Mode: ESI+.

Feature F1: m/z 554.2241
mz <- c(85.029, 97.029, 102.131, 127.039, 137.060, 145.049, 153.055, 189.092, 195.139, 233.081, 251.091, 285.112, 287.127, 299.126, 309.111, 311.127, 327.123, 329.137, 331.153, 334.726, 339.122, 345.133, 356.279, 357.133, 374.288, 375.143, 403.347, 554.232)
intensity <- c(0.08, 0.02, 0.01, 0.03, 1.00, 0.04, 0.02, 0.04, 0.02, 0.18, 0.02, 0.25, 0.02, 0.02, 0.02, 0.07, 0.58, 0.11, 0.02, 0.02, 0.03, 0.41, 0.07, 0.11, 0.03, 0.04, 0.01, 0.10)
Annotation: C26H36NO12+; most likely C26H32O12 as [M+NH4]+. No structure assigned. Likely class: 2-arylbenzofuran flavonoids. Estimated probability 0.94. Eluted at 4.4 min.
Assigned peaks: 357.133 = C20H21O6+; 345.133 = C19H21O6+; 329.137 = C19H21O5+; 327.123 = C19H19O5+; 311.127 = C19H19O4+; 285.112 = C17H17O4+; 233.081 = C13H13O4+; 137.060 = C8H9O2+; 85.029 = C4H5O2+

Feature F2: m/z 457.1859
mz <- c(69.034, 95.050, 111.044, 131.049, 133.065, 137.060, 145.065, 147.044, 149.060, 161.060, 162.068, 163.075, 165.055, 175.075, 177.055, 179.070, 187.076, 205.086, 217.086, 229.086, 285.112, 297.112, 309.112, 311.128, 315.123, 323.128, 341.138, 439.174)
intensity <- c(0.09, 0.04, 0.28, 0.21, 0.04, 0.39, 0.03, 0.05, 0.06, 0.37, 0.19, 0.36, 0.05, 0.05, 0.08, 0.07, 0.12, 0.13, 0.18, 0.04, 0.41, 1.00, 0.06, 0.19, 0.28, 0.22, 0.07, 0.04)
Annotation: Composition C25H29O8+; not identified further. Estimated probability 0.93. Eluted at 4.5 min.
Assigned peaks: 341.138 = C20H21O5+; 323.128 = C20H19O4+; 315.123 = C18H19O5+; 311.128 = C19H19O4+; 309.112 = C19H17O4+; 297.112 = C18H17O4+; 285.112 = C17H17O4+; 229.086 = C14H13O3+; 217.086 = C13H13O3+; 205.086 = C12H13O3+; 187.076 = C12H11O2+; 179.070 = C10H11O3+; 177.055 = C10H9O3+; 175.075 = C11H11O2+; 165.055 = C9H9O3+; 163.075 = C10H11O2+; 162.068 = C10H10O2+•; 161.060 = C10H9O2+; 149.060 = C9H9O2+; 147.044 = C9H7O2+; 137.060 = C8H9O2+; 131.049 = C9H7O+; 111.044 = C6H7O2+; 69.034 = C4H5O+

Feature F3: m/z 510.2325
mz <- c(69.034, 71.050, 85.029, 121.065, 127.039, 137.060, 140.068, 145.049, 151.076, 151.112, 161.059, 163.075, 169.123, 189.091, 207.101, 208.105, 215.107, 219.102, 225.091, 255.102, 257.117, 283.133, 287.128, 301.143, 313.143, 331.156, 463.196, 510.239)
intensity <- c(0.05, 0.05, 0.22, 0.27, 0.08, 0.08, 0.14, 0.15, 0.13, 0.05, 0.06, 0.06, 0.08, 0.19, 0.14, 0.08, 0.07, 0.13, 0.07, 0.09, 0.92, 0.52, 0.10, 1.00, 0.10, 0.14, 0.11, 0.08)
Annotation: C25H36NO10+; most likely C25H32O10 as [M+NH4]+. No structure assigned. Likely class: 2-arylbenzofuran flavonoids. Estimated probability 0.92. Eluted at 4.4 min.
Assigned peaks: 510.239 = C25H36NO10+ precursor; 463.196 = C24H31O9+ (loss of CH5NO); 331.156 = C19H23O5+; 313.143 = C19H21O4+; 301.143 = C18H21O4+; 287.128 = C17H19O4+; 283.133 = C18H19O3+; 257.117 = C16H17O3+; 255.102 = C16H15O3+; 225.091 = C15H13O2+; 219.102 = C13H15O3+; 215.107 = C14H15O2+; 207.101 = C12H15O3+; 189.091 = C12H13O2+; 169.123 = C10H17O2+; 163.075 = C10H11O2+; 161.059 = C10H9O2+; 151.112 = C10H15O+; 151.076 = C9H11O2+; 145.049 = C6H9O4+; 137.060 = C8H9O2+; 127.039 = C6H7O3+; 121.065 = C8H9O+; 85.029 = C4H5O2+; 71.050 = C4H7O+; 69.034 = C4H5O+
Chance of each structure for C25H32O10 [M+NH4]+: COc1cc(CCCO)cc2c1OC(c1ccc(O)cc1)C2COC1OC(CO)C(O)C(O)C1O (in silico) 0.08; COc1cc(C2Oc3ccc(CCCO)cc3C2COC2OC(CO)C(O)C(O)C2O)ccc1O (in silico) 0.03; something else 0.89

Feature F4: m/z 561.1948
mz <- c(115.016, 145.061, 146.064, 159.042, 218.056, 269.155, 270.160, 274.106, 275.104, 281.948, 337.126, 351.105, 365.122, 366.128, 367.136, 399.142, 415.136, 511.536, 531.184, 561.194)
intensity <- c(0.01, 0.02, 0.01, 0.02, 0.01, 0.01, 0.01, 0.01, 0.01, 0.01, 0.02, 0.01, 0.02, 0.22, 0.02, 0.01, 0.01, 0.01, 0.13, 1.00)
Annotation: C26H34NaO12+; most likely C26H34O12 as [M+Na]+. No structure assigned. Estimated probability 0.92. Eluted at 4.5 min.
Assigned peaks: 561.194 = C26H34NaO12+ precursor; 531.184 = C25H32NaO11+ (loss of CH2O); 399.142 = C20H24NaO7+; 367.136 = C16H24NaO8+; 366.128 = C16H23NaO8+•; 351.105 = C15H20NaO8+; 337.126 = C15H22NaO7+; 159.042 = C8H8NaO2+
Chance of each structure for C26H34O12 [M+Na]+: COc1cc(C(=O)C(CO)Oc2ccc(CCCOC3OC(CO)C(O)C(O)C3O)cc2OC)ccc1O (in silico) 0.14; something else 0.86

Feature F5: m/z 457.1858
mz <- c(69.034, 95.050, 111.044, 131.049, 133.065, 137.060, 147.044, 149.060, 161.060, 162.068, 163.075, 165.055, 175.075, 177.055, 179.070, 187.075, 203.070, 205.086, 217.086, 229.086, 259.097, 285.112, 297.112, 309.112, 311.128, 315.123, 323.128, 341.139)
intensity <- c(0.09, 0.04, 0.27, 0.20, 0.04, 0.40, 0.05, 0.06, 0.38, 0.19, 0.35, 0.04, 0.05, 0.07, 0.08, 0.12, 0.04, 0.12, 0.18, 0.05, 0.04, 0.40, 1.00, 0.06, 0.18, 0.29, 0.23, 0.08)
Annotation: Composition C25H29O8+; not identified further. Estimated probability 0.93. Eluted at 4.5 min.
Assigned peaks: 341.139 = C20H21O5+; 323.128 = C20H19O4+; 315.123 = C18H19O5+; 311.128 = C19H19O4+; 309.112 = C19H17O4+; 297.112 = C18H17O4+; 285.112 = C17H17O4+; 229.086 = C14H13O3+; 217.086 = C13H13O3+; 205.086 = C12H13O3+; 187.075 = C12H11O2+; 179.070 = C10H11O3+; 177.055 = C10H9O3+; 175.075 = C11H11O2+; 165.055 = C9H9O3+; 163.075 = C10H11O2+; 162.068 = C10H10O2+•; 161.060 = C10H9O2+; 149.060 = C9H9O2+; 147.044 = C9H7O2+; 137.060 = C8H9O2+; 131.049 = C9H7O+; 111.044 = C6H7O2+; 69.034 = C4H5O+

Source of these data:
Sample origin: Pinus banksiana
Acquired on: Orbitrap Fusion
Study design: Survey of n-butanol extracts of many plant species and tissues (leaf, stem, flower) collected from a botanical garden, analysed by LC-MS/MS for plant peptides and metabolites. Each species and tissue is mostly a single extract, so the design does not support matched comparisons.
Material: leaf
Setting: botanical garden, adult live plants
Dataset: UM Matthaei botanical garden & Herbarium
Keywords: Plant peptides
MassIVE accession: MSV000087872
